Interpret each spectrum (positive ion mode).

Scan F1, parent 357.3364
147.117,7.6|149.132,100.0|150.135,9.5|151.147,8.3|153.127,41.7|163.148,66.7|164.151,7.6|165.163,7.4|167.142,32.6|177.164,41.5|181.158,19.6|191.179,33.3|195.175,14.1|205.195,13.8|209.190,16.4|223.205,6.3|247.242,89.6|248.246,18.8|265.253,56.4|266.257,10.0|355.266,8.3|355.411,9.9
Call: Ion C22H45O3+, likely [M+H]+ of C22H44O3; structure open. Class: Fatty Acyls. tR 5.4 min.
Fragment ions: 147.117 C11H15+; 149.132 C11H17+; 153.127 C10H17O+; 163.148 C12H19+ (C10H26O3 lost); 165.163 C12H21+ (C10H24O3 lost); 167.142 C11H19O+ (C11H26O2 lost); 177.164 C13H21+ (C9H24O3 lost); 181.158 C12H21O+ (C10H24O2 lost); 191.179 C14H23+ (C8H22O3 lost); 195.175 C13H23O+ (C9H22O2 lost)

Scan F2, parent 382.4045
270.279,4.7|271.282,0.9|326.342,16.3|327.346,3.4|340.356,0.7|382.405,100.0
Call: Ion C25H52NO+, likely [M+H]+ of C25H51NO; structure open. tR 7.0 min.
Fragment ions: 270.279 C17H36NO+ (C8H16 lost); 326.342 C21H44NO+ (C4H8 lost); 340.356 C22H46NO+ (C3H6 lost); 382.405 C25H52NO+ precursor

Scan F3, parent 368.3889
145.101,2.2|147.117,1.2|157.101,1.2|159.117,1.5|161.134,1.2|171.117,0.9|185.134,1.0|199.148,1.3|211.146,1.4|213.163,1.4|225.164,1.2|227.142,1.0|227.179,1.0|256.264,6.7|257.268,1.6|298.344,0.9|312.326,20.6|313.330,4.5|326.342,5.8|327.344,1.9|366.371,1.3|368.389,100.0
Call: The ion is C24H50NO+. tR 6.7 min.
Fragment ions: 256.264 C16H34NO+ (C8H16 lost); 312.326 C20H42NO+ (C4H8 lost); 326.342 C21H44NO+ (C3H6 lost); 368.389 C24H50NO+ precursor

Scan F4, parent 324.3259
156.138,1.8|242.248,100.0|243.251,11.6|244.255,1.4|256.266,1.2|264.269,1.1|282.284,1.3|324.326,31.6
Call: Ion C21H42NO+, likely [M+H]+ of C21H41NO; structure open. tR 5.2 min.
Fragment ions: 242.248 C15H32NO+ (C6H10 lost); 324.326 C21H42NO+ precursor
Chance of each structure for C21H41NO [M+H]+: CCCCCCCCCCCCCCC(=O)NC1CCCCC1 (in silico) 0.10; something else 0.90

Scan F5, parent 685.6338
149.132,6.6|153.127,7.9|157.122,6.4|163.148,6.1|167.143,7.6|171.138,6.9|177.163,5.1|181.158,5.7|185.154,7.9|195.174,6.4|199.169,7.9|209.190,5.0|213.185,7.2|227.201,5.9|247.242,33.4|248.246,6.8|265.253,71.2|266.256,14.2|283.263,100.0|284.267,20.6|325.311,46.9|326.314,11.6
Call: The ion is C42H85O6+. Class: Fatty Acyls. tR 5.0 min.
Fragment ions: 149.132 C11H17+; 153.127 C10H17O+; 157.122 C9H17O2+; 163.148 C12H19+; 167.143 C11H19O+; 171.138 C10H19O2+; 177.163 C13H21+; 181.158 C12H21O+; 185.154 C11H21O2+; 195.174 C13H23O+; 199.169 C12H23O2+; 209.190 C14H25O+; 213.185 C13H25O2+; 227.201 C14H27O2+; 247.242 C18H31+; 265.253 C18H33O+; 283.263 C18H35O2+; 325.311 C21H41O2+

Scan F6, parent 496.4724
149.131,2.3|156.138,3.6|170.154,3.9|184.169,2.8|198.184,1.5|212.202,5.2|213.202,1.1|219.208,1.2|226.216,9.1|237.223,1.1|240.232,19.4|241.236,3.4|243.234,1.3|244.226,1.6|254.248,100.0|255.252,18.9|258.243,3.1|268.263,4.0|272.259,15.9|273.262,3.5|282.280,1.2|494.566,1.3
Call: Ion C31H62NO3+, likely [M+H]+ of C31H61NO3; structure open. Class: Fatty Acyls. tR 7.1 min.
Fragment ions: 212.202 C13H26NO+; 226.216 C14H28NO+; 240.232 C15H30NO+; 254.248 C16H32NO+; 272.259 C16H34NO2+

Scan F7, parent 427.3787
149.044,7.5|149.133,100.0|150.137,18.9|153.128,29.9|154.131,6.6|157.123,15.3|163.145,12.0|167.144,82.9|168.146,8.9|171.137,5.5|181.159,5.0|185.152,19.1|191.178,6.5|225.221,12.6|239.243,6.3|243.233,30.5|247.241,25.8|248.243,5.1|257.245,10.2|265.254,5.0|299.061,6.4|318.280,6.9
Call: Level 2: C26H50O4 | [M+H]+ | CCCCCCCCCCCCCCC(=O)OC(CCCCCCCC)CC(=O)O Chain, branch and double-bond positions are not determined. tR 6.5 min.
Fragment ions: 149.133 C11H17+; 153.128 C10H17O+; 157.123 C9H17O2+; 167.144 C11H19O+; 171.137 C10H19O2+; 181.159 C12H21O+; 225.221 C15H29O+; 243.233 C15H31O2+ (C11H20O2 lost); 265.254 C18H33O+ (C8H18O3 lost)

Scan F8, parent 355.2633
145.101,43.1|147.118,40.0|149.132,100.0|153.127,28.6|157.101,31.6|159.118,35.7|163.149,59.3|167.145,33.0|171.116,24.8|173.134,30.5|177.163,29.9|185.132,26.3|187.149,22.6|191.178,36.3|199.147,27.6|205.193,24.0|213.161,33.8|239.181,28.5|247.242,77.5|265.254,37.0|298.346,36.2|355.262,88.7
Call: The ion is C24H35O2+. tR 5.2 min.
Fragment ions: 145.101 C11H13+; 147.118 C11H15+; 149.132 C11H17+; 153.127 C10H17O+; 157.101 C12H13+ (C12H22O2 lost); 163.149 C12H19+ (C12H16O2 lost); 171.116 C13H15+ (C11H20O2 lost); 177.163 C13H21+ (C11H14O2 lost); 185.132 C14H17+ (C10H18O2 lost); 247.242 C18H31+ (C6H4O2 lost); 355.262 C24H35O2+ precursor

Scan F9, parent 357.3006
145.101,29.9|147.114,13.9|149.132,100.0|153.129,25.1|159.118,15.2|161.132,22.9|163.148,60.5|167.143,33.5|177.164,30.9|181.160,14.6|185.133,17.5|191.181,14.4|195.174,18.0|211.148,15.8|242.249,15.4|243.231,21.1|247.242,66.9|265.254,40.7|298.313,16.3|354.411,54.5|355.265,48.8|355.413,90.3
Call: C21H40O4, seen as [M+H]+. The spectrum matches 3-hydroxy hexanoic acid-C15:0, CCCCCCCCCCCCCCC(=O)OC(CCC)CC(=O)O (MSI level 2). Chain isomers are possible. tR 5.3 min.
Fragment ions: 145.101 C11H13+; 149.132 C11H17+; 159.118 C12H15+ (C9H26O4 lost); 161.132 C12H17+ (C9H24O4 lost); 163.148 C12H19+ (C9H22O4 lost); 167.143 C11H19O+ (C10H22O3 lost); 177.164 C13H21+ (C8H20O4 lost); 185.133 C14H17+ (C7H24O4 lost); 195.174 C13H23O+ (C8H18O3 lost); 243.231 C15H31O2+ (C6H10O2 lost); 247.242 C18H31+ (C3H10O4 lost)

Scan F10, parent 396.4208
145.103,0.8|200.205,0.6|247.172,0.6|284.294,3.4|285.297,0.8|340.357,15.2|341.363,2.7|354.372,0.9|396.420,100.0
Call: Ion C26H54NO+, likely [M+H]+ of C26H53NO; structure open. Class: Fatty Acyls. tR 7.3 min.
Fragment ions: 284.294 C18H38NO+ (C8H16 lost); 340.357 C22H46NO+ (C4H8 lost); 354.372 C23H48NO+ (C3H6 lost); 396.420 C26H54NO+ precursor
Chance of each structure for C26H53NO [M+H]+: N,N-dibutyloctadecanamide, CCCCCCCCCCCCCCCCCC(=O)N(CCCC)CCCC 0.08; N,N-bis(2-methylpropyl)octadecanamide, CCCCCCCCCCCCCCCCCC(=O)N(CC(C)C)CC(C)C 0.03; something else 0.89

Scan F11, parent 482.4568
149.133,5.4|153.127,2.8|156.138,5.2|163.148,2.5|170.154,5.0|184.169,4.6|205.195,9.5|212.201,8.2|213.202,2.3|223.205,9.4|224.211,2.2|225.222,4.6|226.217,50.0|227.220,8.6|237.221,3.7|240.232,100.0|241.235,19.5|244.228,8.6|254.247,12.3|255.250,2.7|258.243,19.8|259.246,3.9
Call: The ion is C30H60NO3+. Class: Fatty Acyls. tR 6.9 min.
Fragment ions: 156.138 C9H18NO+; 170.154 C10H20NO+; 184.169 C11H22NO+; 205.195 C15H25+; 212.201 C13H26NO+; 223.205 C15H27O+; 226.217 C14H28NO+; 240.232 C15H30NO+; 244.228 C14H30NO2+; 254.247 C16H32NO+; 258.243 C15H32NO2+

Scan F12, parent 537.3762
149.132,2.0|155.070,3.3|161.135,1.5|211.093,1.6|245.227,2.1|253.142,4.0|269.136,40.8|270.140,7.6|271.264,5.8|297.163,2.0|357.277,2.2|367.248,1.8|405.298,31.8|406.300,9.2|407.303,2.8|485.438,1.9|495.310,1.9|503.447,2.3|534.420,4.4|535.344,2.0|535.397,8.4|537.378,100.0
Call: Ion C29H54NaO7+, likely [M+Na]+ of C29H54O7; structure open. tR 5.7 min.
Fragment ions: 149.132 C11H17+; 155.070 C8H11O3+; 245.227 C18H29+; 253.142 C12H22NaO4+; 269.136 C12H22NaO5+; 271.264 C17H35O2+; 357.277 C22H38NaO2+ (C7H16O5 lost); 367.248 C21H35O5+ (C8H19NaO2 lost); 405.298 C23H42NaO4+ (C6H12O3 lost); 537.378 C29H54NaO7+ precursor

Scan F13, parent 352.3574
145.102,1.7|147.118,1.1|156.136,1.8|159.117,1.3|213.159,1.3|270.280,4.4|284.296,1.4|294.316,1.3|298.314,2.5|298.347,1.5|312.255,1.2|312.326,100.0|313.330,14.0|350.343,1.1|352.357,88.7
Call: The ion is C23H46NO+. tR 6.5 min.
Fragment ions: 312.326 C20H42NO+ (C3H4 lost); 352.357 C23H46NO+ precursor

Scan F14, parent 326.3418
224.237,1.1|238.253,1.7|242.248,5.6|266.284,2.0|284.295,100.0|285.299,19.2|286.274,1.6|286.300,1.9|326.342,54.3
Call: Ion C21H44NO+, likely [M+H]+ of C21H43NO; structure open. Class: Fatty Acyls. tR 5.9 min.
Fragment ions: 242.248 C15H32NO+ (C6H12 lost); 284.295 C18H38NO+ (C3H6 lost); 326.342 C21H44NO+ precursor
Chance of each structure for C21H43NO [M+H]+: N-propan-2-yloctadecanamide, CCCCCCCCCCCCCCCCCC(=O)NC(C)C 0.33; 16-methyl-N-propan-2-ylheptadecanamide, CC(C)CCCCCCCCCCCCCCC(=O)NC(C)C 0.03; something else 0.64

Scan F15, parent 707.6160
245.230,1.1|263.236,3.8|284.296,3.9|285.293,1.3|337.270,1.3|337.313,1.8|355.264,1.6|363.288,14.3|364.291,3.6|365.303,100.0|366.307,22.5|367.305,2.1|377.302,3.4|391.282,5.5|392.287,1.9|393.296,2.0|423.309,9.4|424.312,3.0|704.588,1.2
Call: The ion is C42H84NaO6+. tR 4.9 min.
Fragment ions: 365.303 C21H42NaO3+; 423.309 C23H44NaO5+

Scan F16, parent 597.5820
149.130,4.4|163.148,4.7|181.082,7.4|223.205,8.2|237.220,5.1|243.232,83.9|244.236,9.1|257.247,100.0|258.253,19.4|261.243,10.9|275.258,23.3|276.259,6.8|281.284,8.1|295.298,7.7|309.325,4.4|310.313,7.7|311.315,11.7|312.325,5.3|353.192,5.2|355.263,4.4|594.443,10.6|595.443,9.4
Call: The ion is C38H77O4+. tR 6.4 min.
Fragment ions: 163.148 C12H19+; 223.205 C15H27O+; 237.220 C16H29O+; 243.232 C15H31O2+; 257.247 C16H33O2+; 261.243 C15H33O3+; 275.258 C16H35O3+; 281.284 C19H37O+; 295.298 C20H39O+

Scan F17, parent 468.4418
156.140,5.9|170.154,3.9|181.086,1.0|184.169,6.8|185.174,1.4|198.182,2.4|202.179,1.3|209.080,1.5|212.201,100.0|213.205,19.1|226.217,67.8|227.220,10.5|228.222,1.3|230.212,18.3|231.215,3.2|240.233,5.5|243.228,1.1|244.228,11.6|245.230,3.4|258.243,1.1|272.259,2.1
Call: The ion is C29H58NO3+. Class: Fatty Acyls. tR 6.7 min.
Fragment ions: 184.169 C11H22NO+; 212.201 C13H26NO+; 226.217 C14H28NO+; 230.212 C13H28NO2+; 240.233 C15H30NO+; 244.228 C14H30NO2+

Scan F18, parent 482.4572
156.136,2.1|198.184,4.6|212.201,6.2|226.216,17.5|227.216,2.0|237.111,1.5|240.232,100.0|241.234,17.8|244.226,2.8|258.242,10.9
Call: The ion is C30H60NO3+. Class: Fatty Acyls. tR 7.4 min.
Fragment ions: 198.184 C12H24NO+; 212.201 C13H26NO+; 226.216 C14H28NO+; 240.232 C15H30NO+; 258.242 C15H32NO2+

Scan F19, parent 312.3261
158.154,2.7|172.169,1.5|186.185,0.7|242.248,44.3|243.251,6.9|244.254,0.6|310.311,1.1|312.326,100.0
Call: The ion is C20H42NO+. Class: Fatty Acyls. tR 5.2 min.
Fragment ions: 158.154 C9H20NO+ (C11H22 lost); 242.248 C15H32NO+ (C5H10 lost); 312.326 C20H42NO+ precursor

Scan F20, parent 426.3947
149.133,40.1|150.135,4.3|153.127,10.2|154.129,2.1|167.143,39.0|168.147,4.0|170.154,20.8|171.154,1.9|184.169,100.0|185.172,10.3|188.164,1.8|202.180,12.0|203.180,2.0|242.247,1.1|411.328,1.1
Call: The ion is C26H52NO3+. Class: Fatty Acyls. tR 6.2 min.
Fragment ions: 149.133 C11H17+; 153.127 C10H17O+; 167.143 C11H19O+; 170.154 C10H20NO+; 184.169 C11H22NO+; 202.180 C11H24NO2+

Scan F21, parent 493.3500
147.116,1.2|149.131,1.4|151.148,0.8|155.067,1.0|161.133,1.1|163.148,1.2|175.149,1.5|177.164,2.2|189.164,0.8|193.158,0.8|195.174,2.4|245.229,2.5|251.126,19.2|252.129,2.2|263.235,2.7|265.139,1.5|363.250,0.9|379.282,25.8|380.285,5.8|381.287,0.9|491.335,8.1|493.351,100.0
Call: Ion C27H50NaO6+, likely [M+Na]+ of C27H50O6; structure open. tR 5.9 min.
Fragment ions: 147.116 C11H15+; 161.133 C12H17+; 163.148 C12H19+; 175.149 C13H19+; 177.164 C13H21+; 195.174 C13H23O+; 251.126 C12H20NaO4+; 263.235 C16H32NaO+; 379.282 C21H40NaO4+ (C6H10O2 lost); 493.351 C27H50NaO6+ precursor

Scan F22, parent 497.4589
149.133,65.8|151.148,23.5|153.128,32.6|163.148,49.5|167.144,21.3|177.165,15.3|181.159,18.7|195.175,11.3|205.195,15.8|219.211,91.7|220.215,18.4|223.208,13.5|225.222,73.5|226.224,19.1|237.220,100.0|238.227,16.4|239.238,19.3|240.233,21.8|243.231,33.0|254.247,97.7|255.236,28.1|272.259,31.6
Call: Level 2: 3-hydroxy palmitic acid-C15:0 | C31H60O4 | [M+H]+ | CCCCCCCCCCCCCCC(=O)OC(CCCCCCCCCCCCC)CC(=O)O Chain, branch and double-bond positions are not determined. tR 7.3 min.
Fragment ions: 149.133 C11H17+; 151.148 C11H19+; 153.128 C10H17O+; 163.148 C12H19+; 167.144 C11H19O+; 181.159 C12H21O+; 195.175 C13H23O+; 205.195 C15H25+; 219.211 C16H27+; 225.222 C15H29O+; 237.220 C16H29O+; 239.238 C16H31O+; 243.231 C15H31O2+

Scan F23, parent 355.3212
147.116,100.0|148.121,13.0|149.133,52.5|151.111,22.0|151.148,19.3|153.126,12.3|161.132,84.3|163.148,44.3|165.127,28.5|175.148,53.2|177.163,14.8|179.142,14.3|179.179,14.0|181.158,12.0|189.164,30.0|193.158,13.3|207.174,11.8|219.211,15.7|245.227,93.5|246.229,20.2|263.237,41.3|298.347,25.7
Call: Ion C22H43O3+, likely [M+H]+ of C22H42O3; structure open. Class: Fatty Acyls. tR 5.0 min.
Fragment ions: 147.116 C11H15+; 149.133 C11H17+; 151.111 C10H15O+; 151.148 C11H19+; 161.132 C12H17+ (C10H26O3 lost); 163.148 C12H19+ (C10H24O3 lost); 165.127 C11H17O+ (C11H26O2 lost); 175.148 C13H19+ (C9H24O3 lost); 177.163 C13H21+ (C9H22O3 lost); 179.142 C12H19O+ (C10H24O2 lost); 179.179 C13H23+ (C9H20O3 lost); 181.158 C12H21O+ (C10H22O2 lost); 189.164 C14H21+ (C8H22O3 lost); 193.158 C13H21O+ (C9H22O2 lost)

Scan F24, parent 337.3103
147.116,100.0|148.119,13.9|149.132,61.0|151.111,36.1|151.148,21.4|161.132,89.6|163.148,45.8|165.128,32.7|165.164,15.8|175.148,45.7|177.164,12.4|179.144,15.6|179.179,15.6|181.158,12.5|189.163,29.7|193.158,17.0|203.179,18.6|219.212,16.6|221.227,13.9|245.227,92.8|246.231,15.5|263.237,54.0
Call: Ion C22H41O2+, likely [M+H]+ of C22H40O2; structure open. Class: Fatty Acyls. tR 5.0 min.
Fragment ions: 147.116 C11H15+ (C11H26O2 lost); 149.132 C11H17+ (C11H24O2 lost); 151.111 C10H15O+ (C12H26O lost); 151.148 C11H19+ (C11H22O2 lost); 161.132 C12H17+ (C10H24O2 lost); 163.148 C12H19+ (C10H22O2 lost); 165.128 C11H17O+ (C11H24O lost); 165.164 C12H21+ (C10H20O2 lost); 175.148 C13H19+ (C9H22O2 lost); 177.164 C13H21+ (C9H20O2 lost); 179.179 C13H23+ (C9H18O2 lost); 181.158 C12H21O+ (C10H20O lost); 193.158 C13H21O+ (C9H20O lost); 219.212 C16H27+ (C6H14O2 lost); 263.237 C18H31O+ (C4H10O lost)

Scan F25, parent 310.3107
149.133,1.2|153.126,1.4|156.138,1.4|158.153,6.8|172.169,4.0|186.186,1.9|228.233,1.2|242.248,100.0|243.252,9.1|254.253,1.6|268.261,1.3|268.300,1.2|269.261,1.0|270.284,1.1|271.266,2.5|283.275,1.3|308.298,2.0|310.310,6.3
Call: The ion is C20H40NO+. tR 4.9 min.
Fragment ions: 158.153 C9H20NO+ (C11H20 lost); 242.248 C15H32NO+ (C5H8 lost); 310.310 C20H40NO+ precursor

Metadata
Instrument: maXis
Run type: standard
Material: synthetic acyl ester mixture with fatty acid C15:0
Method: LC-MS/MS, maXis Q-ToF, positive mode
Project: Synthetic mixtures of acyl esters
MassIVE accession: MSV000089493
